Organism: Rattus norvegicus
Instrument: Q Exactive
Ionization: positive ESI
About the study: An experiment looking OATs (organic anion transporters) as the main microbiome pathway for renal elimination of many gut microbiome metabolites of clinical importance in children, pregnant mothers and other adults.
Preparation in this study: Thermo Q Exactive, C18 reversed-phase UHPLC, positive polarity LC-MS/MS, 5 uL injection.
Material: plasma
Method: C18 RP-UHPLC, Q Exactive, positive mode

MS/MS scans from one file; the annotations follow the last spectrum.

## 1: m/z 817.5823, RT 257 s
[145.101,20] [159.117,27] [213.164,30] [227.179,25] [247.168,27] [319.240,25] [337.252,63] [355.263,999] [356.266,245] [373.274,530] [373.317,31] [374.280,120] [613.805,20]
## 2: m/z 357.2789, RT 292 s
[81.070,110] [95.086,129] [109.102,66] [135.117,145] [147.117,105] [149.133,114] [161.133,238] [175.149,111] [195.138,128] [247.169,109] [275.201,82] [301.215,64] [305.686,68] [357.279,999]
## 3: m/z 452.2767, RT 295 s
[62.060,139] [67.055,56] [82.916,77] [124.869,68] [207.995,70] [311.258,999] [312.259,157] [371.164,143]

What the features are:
1 (817.5823): Ion formula C48H81O10+; adduct and structure open. Likely class: Steroids and steroid derivatives.
Assigned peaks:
  373.274 C24H37O3+
  355.263 C24H35O2+
  337.252 C24H33O+
Chance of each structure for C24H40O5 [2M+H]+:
  cholic acid, CC(CCC(=O)O)C1CCC2C3C(O)CC4CC(O)CCC4(C)C3CC(O)C12C, p=30%
  not listed, p=70%
2 (357.2789): Ion formula C24H37O2+; adduct and structure open. Likely class: Steroids and steroid derivatives.
Assigned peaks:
  357.279 C24H37O2+ precursor
  301.215 C20H29O2+ (loss of C4H8)
  275.201 C18H27O2+ (loss of C6H10)
  247.169 C16H23O2+ (loss of C8H14)
  195.138 C12H19O2+ (loss of C12H18)
  175.149 C13H19+ (loss of C11H18O2)
  161.133 C12H17+ (loss of C12H20O2)
  149.133 C11H17+
  147.117 C11H15+
  135.117 C10H15+
  109.102 C8H13+
  95.086 C7H11+
  81.070 C6H9+
3 (452.2767): [M+H]+ of LPE 16:1, C21H42NO7P (rule-based lipid annotation). The chain is known only by its carbons and double bonds.
Assigned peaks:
  311.258 C19H35O3+ (loss of C2H8NO4P)
  67.055 C5H7+
  62.060 C2H8NO+
